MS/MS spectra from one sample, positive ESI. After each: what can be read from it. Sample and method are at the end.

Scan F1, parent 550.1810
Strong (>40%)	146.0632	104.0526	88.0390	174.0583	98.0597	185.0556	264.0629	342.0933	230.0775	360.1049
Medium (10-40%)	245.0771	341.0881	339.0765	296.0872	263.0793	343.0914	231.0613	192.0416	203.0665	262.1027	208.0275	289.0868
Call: Likely formula C20H31N5O11S ([M+H]+, ion C20H32N5O11S+). Likely class: Carboxylic acids and derivatives. Estimated probability 1.00. Retention 141 s.
Structure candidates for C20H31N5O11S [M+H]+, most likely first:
  CSCCC(NC(C)=O)C(=O)NC(CC(=O)O)C(=O)NC(CC(N)=O)C(=O)NC(CCC(=O)O)C(=O)O (in silico) 0.12
  none of these 0.88
Peak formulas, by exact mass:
  88.0390 = C3H6NO2+
  98.0597 = C5H8NO+
  104.0526 = C4H10NS+
  146.0632 = C6H12NOS+
  174.0583 = C7H12NO2S+
  185.0556 = C7H9N2O4+
  192.0416 = C10H8O4+•
  203.0665 = C7H11N2O5+
  230.0775 = C8H12N3O5+
  231.0613 = C8H11N2O6+
  245.0771 = C9H13N2O6+
  262.1027 = C9H16N3O6+
  289.0868 = C7H17N2O10+
  296.0872 = C12H14N3O6+
  342.0933 = C13H16N3O8+
  360.1049 = C15H20O10+•

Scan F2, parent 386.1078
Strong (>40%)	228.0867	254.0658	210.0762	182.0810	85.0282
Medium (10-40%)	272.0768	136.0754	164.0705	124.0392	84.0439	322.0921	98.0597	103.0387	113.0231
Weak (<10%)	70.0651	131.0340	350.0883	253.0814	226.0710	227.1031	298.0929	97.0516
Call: Best ion formula, uncertain: C16H20NO10+. Estimated probability 0.84. Retention 142 s.
Peak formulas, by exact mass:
  70.0651 = C4H8N+
  84.0439 = C4H6NO+
  85.0282 = C4H5O2+
  98.0597 = C5H8NO+
  103.0387 = C4H7O3+
  113.0231 = C5H5O3+
  124.0392 = C6H6NO2+
  131.0340 = C5H7O4+
  136.0754 = C8H10NO+
  164.0705 = C9H10NO2+
  182.0810 = C9H12NO3+
  210.0762 = C10H12NO4+
  226.0710 = C10H12NO5+
  228.0867 = C10H14NO5+
  254.0658 = C11H12NO6+
  272.0768 = C11H14NO7+
  322.0921 = C15H16NO7+ loss of CH2O2 + H2O

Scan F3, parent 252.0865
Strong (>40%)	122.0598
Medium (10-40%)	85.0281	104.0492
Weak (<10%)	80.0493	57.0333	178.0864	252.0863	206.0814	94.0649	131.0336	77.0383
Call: Likely formula C12H14NO5 ([M]+, ion C12H14NO5+). Estimated probability 0.78. Retention 144 s.
Structure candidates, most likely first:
  CC(=O)c1ccc[n+](C(CCC(=O)O)C(=O)O)c1 as [M]+ (in silico) 0.17
  O=C(O)CCC(NC=C1C=CC=CC1=O)C(=O)O as [M+H]+ 0.03
  none of these 0.80
Peak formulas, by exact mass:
  85.0281 = C4H5O2+
  104.0492 = C7H6N+
  122.0598 = C7H8NO+
  252.0863 = C12H14NO5+ (precursor)

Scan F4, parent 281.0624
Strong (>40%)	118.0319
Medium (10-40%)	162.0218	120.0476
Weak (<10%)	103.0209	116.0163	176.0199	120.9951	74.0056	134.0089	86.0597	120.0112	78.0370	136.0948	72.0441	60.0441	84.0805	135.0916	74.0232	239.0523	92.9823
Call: Likely formula C9H16N2O4S2 ([M+H]+, ion C9H17N2O4S2+). Estimated probability 1.00. Retention 145 s.
Structure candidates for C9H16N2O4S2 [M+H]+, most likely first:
  2-acetamido-3-(2-acetamidoethyldisulfanyl)propanoic acid, CC(=O)NCCSSCC(NC(C)=O)C(=O)O (in silico) 0.15
  none of these 0.85
Peak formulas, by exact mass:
  103.0209 = C4H7OS+
  116.0163 = C4H6NOS+
  118.0319 = C4H8NOS+
  120.0476 = C4H10NOS+
  120.9951 = C3H5O3S+
  162.0218 = C5H8NO3S+
  176.0199 = C6H10NOS2+

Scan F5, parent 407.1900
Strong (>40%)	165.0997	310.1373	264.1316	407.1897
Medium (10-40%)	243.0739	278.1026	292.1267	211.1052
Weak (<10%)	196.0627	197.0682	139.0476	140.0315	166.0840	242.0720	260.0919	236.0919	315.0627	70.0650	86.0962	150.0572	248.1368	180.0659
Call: Likely formula C17H28N4O6 ([M+Na]+, ion C17H28N4NaO6+). Estimated probability 0.99. Retention 146 s.
Structure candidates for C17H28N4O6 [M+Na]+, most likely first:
  CC(=O)NCCCCC(NC(=O)CNC(C)=O)C(=O)N1CCCC1C(=O)O (in silico) 0.10
  CC(=O)NCCCCC(NC(=O)C(C)NC=O)C(=O)N1CCCC1C(=O)O (in silico) 0.03
  none of these 0.87
Peak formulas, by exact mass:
  70.0650 = C4H8N+
  139.0476 = C4H8N2NaO2+
  140.0315 = C4H7NNaO3+
  165.0997 = C7H14N2NaO+
  166.0840 = C7H13NNaO2+
  197.0682 = C10H10N2NaO+
  211.1052 = C8H16N2NaO3+
  236.0919 = C12H14NO4+
  243.0739 = C11H12N2NaO3+
  260.0919 = C14H14NO4+
  264.1316 = C11H19N3NaO3+
  278.1026 = C14H16NO5+
  292.1267 = C12H19N3NaO4+
  310.1373 = C12H21N3NaO5+ loss of C5H7NO
  407.1897 = C17H28N4NaO6+ (precursor)

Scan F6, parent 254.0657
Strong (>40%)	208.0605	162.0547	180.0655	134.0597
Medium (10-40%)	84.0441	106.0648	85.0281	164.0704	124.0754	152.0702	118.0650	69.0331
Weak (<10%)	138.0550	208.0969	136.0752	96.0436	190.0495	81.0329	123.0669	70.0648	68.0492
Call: The ion is C11H12NO6+. Likely class: Carboxylic acids and derivatives. Estimated probability 1.00. Retention 147 s.
Peak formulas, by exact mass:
  69.0331 = C4H5O+
  70.0648 = C4H8N+
  81.0329 = C5H5O+
  84.0441 = C4H6NO+
  85.0281 = C4H5O2+
  96.0436 = C5H6NO+
  106.0648 = C7H8N+
  118.0650 = C8H8N+
  124.0754 = C7H10NO+
  134.0597 = C8H8NO+
  136.0752 = C8H10NO+
  138.0550 = C7H8NO2+
  152.0702 = C8H10NO2+
  162.0547 = C9H8NO2+ loss of C2H4O4
  164.0704 = C9H10NO2+ loss of C2H2O4
  180.0655 = C9H10NO3+ loss of C2H2O3
  190.0495 = C10H8NO3+ loss of CH2O2 + H2O
  208.0605 = C10H10NO4+ loss of CH2O2

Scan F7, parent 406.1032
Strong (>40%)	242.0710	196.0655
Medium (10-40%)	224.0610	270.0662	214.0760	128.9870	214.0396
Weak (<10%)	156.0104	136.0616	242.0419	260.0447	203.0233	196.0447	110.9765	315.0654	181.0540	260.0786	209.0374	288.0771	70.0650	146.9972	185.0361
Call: Best formula C16H18F3N3O4S as [M+H]+; not identified further. Retention 148 s.
Peak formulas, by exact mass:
  224.0610 = C13H7FN3+
  242.0710 = C10H14N2O3S+•
  270.0662 = C14H9FN3O2+

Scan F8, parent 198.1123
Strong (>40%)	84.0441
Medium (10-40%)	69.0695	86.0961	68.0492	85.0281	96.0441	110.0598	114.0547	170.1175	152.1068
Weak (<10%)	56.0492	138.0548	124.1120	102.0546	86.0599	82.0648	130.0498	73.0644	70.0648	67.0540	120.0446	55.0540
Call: The ion is C10H16NO3+. Estimated probability 1.00. Retention 149 s.
Peak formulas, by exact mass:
  56.0492 = C3H6N+
  68.0492 = C4H6N+
  69.0695 = C5H9+
  82.0648 = C5H8N+
  84.0441 = C4H6NO+
  85.0281 = C4H5O2+
  86.0599 = C4H8NO+
  86.0961 = C5H12N+
  96.0441 = C5H6NO+
  102.0546 = C4H8NO2+ loss of C6H8O
  110.0598 = C6H8NO+ loss of C4H8O2
  114.0547 = C5H8NO2+ loss of C5H8O
  124.1120 = C8H14N+ loss of C2H2O3
  130.0498 = C5H8NO3+ loss of C5H8
  138.0548 = C7H8NO2+ loss of C3H8O
  152.1068 = C9H14NO+ loss of CH2O2
  170.1175 = C9H16NO2+ loss of CO

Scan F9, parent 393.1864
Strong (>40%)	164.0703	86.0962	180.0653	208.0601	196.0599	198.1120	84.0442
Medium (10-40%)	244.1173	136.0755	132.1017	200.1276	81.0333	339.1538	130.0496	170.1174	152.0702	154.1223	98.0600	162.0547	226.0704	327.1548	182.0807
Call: Likely formula C16H28N2O9 ([M+H]+, ion C16H29N2O9+). Likely class: Carboxylic acids and derivatives. Estimated probability 0.90. Retention 150 s.
Peak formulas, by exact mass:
  81.0333 = C5H5O+
  84.0442 = C4H6NO+
  86.0962 = C5H12N+
  98.0600 = C5H8NO+
  130.0496 = C5H8NO3+
  132.1017 = C6H14NO2+
  136.0755 = C8H10NO+
  152.0702 = C8H10NO2+
  154.1223 = C9H16NO+
  162.0547 = C9H8NO2+
  164.0703 = C9H10NO2+
  170.1174 = C9H16NO2+
  180.0653 = C9H10NO3+
  182.0807 = C9H12NO3+
  196.0599 = C9H10NO4+
  198.1120 = C10H16NO3+
  200.1276 = C10H18NO3+
  208.0601 = C10H10NO4+
  244.1173 = C11H18NO5+
  327.1548 = C15H23N2O6+ loss of CH6O3
  339.1538 = C16H23N2O6+ loss of 3 H2O

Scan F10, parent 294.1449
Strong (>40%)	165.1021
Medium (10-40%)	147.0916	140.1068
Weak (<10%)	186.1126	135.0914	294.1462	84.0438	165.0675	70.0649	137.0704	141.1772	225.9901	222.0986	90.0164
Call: Best ion formula, uncertain: C14H20N3O4+. Estimated probability 0.51. Retention 151 s.
Peak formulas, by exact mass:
  135.0914 = C8H11N2+
  140.1068 = C8H14NO+
  147.0916 = C9H11N2+
  165.1021 = C9H13N2O+
  186.1126 = C9H16NO3+
  294.1462 = C14H20N3O4+ (precursor)

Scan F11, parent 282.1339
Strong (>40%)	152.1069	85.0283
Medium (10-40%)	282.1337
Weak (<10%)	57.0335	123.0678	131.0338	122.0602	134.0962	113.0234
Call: Best ion formula, uncertain: C14H20NO5+. Estimated probability 0.57. Retention 151 s.
Peak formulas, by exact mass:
  57.0335 = C3H5O+
  85.0283 = C4H5O2+
  131.0338 = C5H7O4+
  152.1069 = C9H14NO+
  282.1337 = C14H20NO5+ (precursor)

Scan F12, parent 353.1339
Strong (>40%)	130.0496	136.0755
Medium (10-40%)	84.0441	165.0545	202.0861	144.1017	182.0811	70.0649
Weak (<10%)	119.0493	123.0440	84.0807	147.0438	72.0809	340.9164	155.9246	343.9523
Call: Likely formula C16H20N2O7 ([M+H]+, ion C16H21N2O7+). Estimated probability 0.97. Retention 152 s.
Structure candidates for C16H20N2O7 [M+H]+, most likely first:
  CC(=O)NC(CCC(=O)NC(Cc1ccc(O)cc1)C(=O)O)C(=O)O (in silico) 0.21
  none of these 0.79
Peak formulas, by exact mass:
  70.0649 = C4H8N+
  72.0809 = C4H10N+
  84.0441 = C4H6NO+
  84.0807 = C5H10N+
  119.0493 = C8H7O+
  123.0440 = C7H7O2+
  130.0496 = C5H8NO3+
  136.0755 = C8H10NO+
  144.1017 = C7H14NO2+
  147.0438 = C9H7O2+
  165.0545 = C9H9O3+
  182.0811 = C9H12NO3+
  202.0861 = C12H12NO2+

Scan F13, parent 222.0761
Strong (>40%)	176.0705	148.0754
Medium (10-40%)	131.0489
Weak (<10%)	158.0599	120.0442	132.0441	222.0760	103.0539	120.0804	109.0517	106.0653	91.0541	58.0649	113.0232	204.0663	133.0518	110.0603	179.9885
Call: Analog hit: Indole-3-pyrubate | O=C(O)C(=O)Cc1c[nH]c2ccccc12 | [M+H]+ | delta +18.0106 | +H2O. That gives C11H12NO4+. The formula is firmer than the structure. Retention 153 s.
Peak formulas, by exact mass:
  103.0539 = C8H7+
  120.0442 = C7H6NO+
  120.0804 = C8H10N+
  131.0489 = C9H7O+ loss of C2H5NO3
  148.0754 = C9H10NO+ loss of C2H2O3
  158.0599 = C10H8NO+ loss of CH2O2 + H2O
  176.0705 = C10H10NO2+ loss of CH2O2
  222.0760 = C11H12NO4+ (precursor)

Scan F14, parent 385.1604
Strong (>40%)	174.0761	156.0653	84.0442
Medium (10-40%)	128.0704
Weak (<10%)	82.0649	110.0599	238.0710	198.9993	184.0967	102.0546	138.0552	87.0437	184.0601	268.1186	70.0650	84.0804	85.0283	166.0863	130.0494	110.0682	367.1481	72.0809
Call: The ion is C17H25N2O8+. Likely class: Carboxylic acids and derivatives. Estimated probability 0.90. Retention 154 s.
Peak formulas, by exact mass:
  82.0649 = C5H8N+
  84.0442 = C4H6NO+
  110.0599 = C6H8NO+
  128.0704 = C6H10NO2+
  156.0653 = C7H10NO3+
  174.0761 = C7H12NO4+
  184.0967 = C9H14NO3+
  238.0710 = C11H12NO5+

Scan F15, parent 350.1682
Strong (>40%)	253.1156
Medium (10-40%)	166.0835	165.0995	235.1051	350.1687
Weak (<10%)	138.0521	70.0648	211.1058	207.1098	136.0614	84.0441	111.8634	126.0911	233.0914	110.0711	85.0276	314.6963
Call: Likely formula C15H25N3O5 ([M+Na]+, ion C15H25N3NaO5+). Likely class: Carboxylic acids and derivatives. Estimated probability 0.98. Retention 155 s.
Structure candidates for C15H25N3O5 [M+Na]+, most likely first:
  CC(=O)NCCCCC(NC(C)=O)C(=O)N1CCCC1C(=O)O (in silico) 0.17
  none of these 0.83
Peak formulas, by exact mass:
  138.0521 = C5H9NNaO2+
  165.0995 = C7H14N2NaO+
  166.0835 = C7H13NNaO2+
  235.1051 = C10H16N2NaO3+
  253.1156 = C10H18N2NaO4+ loss of C5H7NO
  350.1687 = C15H25N3NaO5+ (precursor)

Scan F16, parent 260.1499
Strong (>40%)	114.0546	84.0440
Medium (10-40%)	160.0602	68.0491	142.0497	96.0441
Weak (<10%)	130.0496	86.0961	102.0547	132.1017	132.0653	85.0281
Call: Likely formula C12H21NO5 ([M+H]+, ion C12H22NO5+). Likely class: Carboxylic acids and derivatives. Estimated probability 0.96. Retention 157 s.
Peak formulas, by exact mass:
  68.0491 = C4H6N+
  84.0440 = C4H6NO+
  86.0961 = C5H12N+
  96.0441 = C5H6NO+
  102.0547 = C4H8NO2+
  114.0546 = C5H8NO2+
  130.0496 = C5H8NO3+
  142.0497 = C6H8NO3+
  160.0602 = C6H10NO4+

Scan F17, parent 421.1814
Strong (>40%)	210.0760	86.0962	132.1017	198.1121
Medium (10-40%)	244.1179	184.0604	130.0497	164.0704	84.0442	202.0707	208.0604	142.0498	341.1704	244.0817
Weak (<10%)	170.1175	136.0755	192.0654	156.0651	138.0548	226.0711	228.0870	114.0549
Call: Likely formula C17H28N2O10 ([M+H]+, ion C17H29N2O10+). Estimated probability 0.95. Retention 160 s.
Peak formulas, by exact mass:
  84.0442 = C4H6NO+
  86.0962 = C5H12N+
  114.0549 = C5H8NO2+
  130.0497 = C5H8NO3+
  132.1017 = C6H14NO2+
  136.0755 = C8H10NO+
  138.0548 = C7H8NO2+
  142.0498 = C6H8NO3+
  156.0651 = C7H10NO3+
  164.0704 = C9H10NO2+
  170.1175 = C9H16NO2+
  184.0604 = C8H10NO4+
  192.0654 = C10H10NO3+
  198.1121 = C10H16NO3+
  202.0707 = C8H12NO5+
  208.0604 = C10H10NO4+
  210.0760 = C10H12NO4+
  226.0711 = C10H12NO5+
  228.0870 = C10H14NO5+
  244.0817 = C10H14NO6+
  244.1179 = C11H18NO5+
  341.1704 = C16H25N2O6+ loss of CH4O4

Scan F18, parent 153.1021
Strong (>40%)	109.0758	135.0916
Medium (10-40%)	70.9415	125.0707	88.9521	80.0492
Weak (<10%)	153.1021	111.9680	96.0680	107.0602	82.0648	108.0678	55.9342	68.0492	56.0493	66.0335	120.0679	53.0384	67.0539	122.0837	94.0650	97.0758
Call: The ion is C8H13N2O+. Likely class: Diazines. Estimated probability 1.00. Retention 161 s.
Peak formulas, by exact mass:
  80.0492 = C5H6N+ loss of C3H7NO
  82.0648 = C5H8N+ loss of C3H5NO
  107.0602 = C6H7N2+ loss of C2H6O
  109.0758 = C6H9N2+ loss of C2H4O
  125.0707 = C6H9N2O+ loss of C2H4
  135.0916 = C8H11N2+ loss of H2O
  153.1021 = C8H13N2O+ (precursor)

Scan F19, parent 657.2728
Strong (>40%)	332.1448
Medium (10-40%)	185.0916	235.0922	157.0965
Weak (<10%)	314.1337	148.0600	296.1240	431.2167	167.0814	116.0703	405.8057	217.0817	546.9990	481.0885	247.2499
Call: The ion is C27H41N6O13+. Estimated probability 0.96. Retention 162 s.
Peak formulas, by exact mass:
  157.0965 = C7H13N2O2+
  185.0916 = C8H13N2O3+
  235.0922 = C8H15N2O6+
  314.1337 = C13H20N3O6+
  332.1448 = C13H22N3O7+

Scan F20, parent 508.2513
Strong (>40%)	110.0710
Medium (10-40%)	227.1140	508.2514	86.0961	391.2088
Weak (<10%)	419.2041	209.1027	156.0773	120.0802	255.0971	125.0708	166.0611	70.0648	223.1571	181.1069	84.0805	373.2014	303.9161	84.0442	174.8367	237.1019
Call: Likely formula C22H33N7O7 ([M+H]+, ion C22H34N7O7+). Likely class: Polypeptides. Estimated probability 0.96. Retention 162 s.
Structure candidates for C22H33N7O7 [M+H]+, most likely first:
  CCC(C)C(NC(=O)CNC(=O)C1CCC(=O)N1)C(=O)NC(Cc1cnc[nH]1)C(=O)NC(C)C(=O)O (in silico) 0.21
  none of these 0.79
Peak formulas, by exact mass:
  86.0961 = C5H12N+
  110.0710 = C5H8N3+
  156.0773 = C6H10N3O2+
  209.1027 = C9H13N4O2+
  227.1140 = C9H15N4O3+
  391.2088 = C18H27N6O4+
  419.2041 = C19H27N6O5+ loss of C3H7NO2
  508.2514 = C22H34N7O7+ (precursor)

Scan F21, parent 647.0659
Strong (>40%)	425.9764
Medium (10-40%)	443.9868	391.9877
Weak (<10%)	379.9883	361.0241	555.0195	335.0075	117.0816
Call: Unassigned. Retention 163 s.

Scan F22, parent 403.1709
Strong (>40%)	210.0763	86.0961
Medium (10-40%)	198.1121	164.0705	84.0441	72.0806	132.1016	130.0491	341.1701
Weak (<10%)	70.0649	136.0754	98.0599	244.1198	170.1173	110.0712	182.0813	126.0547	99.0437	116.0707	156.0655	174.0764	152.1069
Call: The ion is C17H27N2O9+. This ion alone may not settle the call. Estimated probability 0.94. Retention 164 s.
Peak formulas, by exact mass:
  70.0649 = C4H8N+
  72.0806 = C4H10N+
  84.0441 = C4H6NO+
  86.0961 = C5H12N+
  98.0599 = C5H8NO+
  99.0437 = C5H7O2+
  116.0707 = C5H10NO2+
  126.0547 = C6H8NO2+
  130.0491 = C5H8NO3+
  132.1016 = C6H14NO2+
  136.0754 = C8H10NO+
  152.1069 = C9H14NO+
  156.0655 = C7H10NO3+
  164.0705 = C9H10NO2+
  170.1173 = C9H16NO2+
  174.0764 = C7H12NO4+
  182.0813 = C9H12NO3+
  198.1121 = C10H16NO3+
  210.0763 = C10H12NO4+
  341.1701 = C16H25N2O6+ loss of CH2O3

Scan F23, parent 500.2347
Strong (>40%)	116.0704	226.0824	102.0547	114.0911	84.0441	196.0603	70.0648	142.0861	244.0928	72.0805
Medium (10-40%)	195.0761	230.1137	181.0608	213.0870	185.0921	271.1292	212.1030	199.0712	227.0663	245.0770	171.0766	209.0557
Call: Likely formula C21H33N5O9 ([M+H]+, ion C21H34N5O9+). Likely class: Carboxylic acids and derivatives. Estimated probability 1.00. Retention 165 s.
Structure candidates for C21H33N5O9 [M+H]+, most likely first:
  CC(=O)NC(C(=O)NC(CCC(=O)O)C(=O)NC(CC(N)=O)C(=O)N1CCCC1C(=O)O)C(C)C (in silico) 0.16
  none of these 0.84
Peak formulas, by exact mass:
  70.0648 = C4H8N+
  72.0805 = C4H10N+
  84.0441 = C4H6NO+
  102.0547 = C4H8NO2+
  114.0911 = C6H12NO+
  116.0704 = C5H10NO2+
  142.0861 = C7H12NO2+
  171.0766 = C7H11N2O3+
  181.0608 = C8H9N2O3+
  185.0921 = C8H13N2O3+
  195.0761 = C9H11N2O3+
  196.0603 = C9H10NO4+
  199.0712 = C8H11N2O4+
  209.0557 = C9H9N2O4+
  212.1030 = C9H14N3O3+
  213.0870 = C9H13N2O4+
  226.0824 = C9H12N3O4+
  227.0663 = C9H11N2O5+
  230.1137 = C9H16N3O4+
  244.0928 = C9H14N3O5+
  245.0770 = C9H13N2O6+
  271.1292 = C12H19N2O5+

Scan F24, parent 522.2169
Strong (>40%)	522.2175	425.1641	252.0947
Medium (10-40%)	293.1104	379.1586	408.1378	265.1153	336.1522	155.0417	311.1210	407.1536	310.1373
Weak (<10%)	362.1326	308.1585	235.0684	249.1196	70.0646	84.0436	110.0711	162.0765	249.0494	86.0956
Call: Likely formula C21H33N5O9 ([M+Na]+, ion C21H33N5NaO9+). Likely class: Carboxylic acids and derivatives. This ion alone may not settle the call. Estimated probability 0.93. Retention 165 s.
Peak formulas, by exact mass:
  70.0646 = C4H8N+
  84.0436 = C4H6NO+
  110.0711 = C5H8N3+
  235.0684 = C9H12N2NaO4+
  249.0494 = C11H9N2O5+
  249.1196 = C8H17N4O5+
  252.0947 = C9H15N3NaO4+
  265.1153 = C11H18N2NaO4+
  293.1104 = C12H18N2NaO5+
  308.1585 = C13H23N3NaO4+
  310.1373 = C12H21N3NaO5+
  311.1210 = C12H20N2NaO6+
  336.1522 = C14H23N3NaO5+
  362.1326 = C15H21N3NaO6+
  379.1586 = C15H24N4NaO6+
  407.1536 = C16H24N4NaO7+
  408.1378 = C16H23N3NaO8+
  425.1641 = C16H26N4NaO8+ loss of C5H7NO
  522.2175 = C21H33N5NaO9+ (precursor)

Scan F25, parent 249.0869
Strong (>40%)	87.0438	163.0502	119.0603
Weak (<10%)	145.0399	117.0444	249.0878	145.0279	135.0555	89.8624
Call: The ion is C12H13N2O4+. Estimated probability 0.99. Retention 167 s.
Peak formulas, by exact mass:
  87.0438 = C4H7O2+
  117.0444 = C7H5N2+
  119.0603 = C7H7N2+
  145.0399 = C8H5N2O+
  163.0502 = C8H7N2O2+ loss of C4H6O2
  249.0878 = C12H13N2O4+ (precursor)

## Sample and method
Species: Amycolatopsis japonicum
MS platform: Orbitrap ID-X
Preparation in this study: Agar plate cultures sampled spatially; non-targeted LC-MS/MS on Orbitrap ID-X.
Run details: setting: agar plate
Dataset: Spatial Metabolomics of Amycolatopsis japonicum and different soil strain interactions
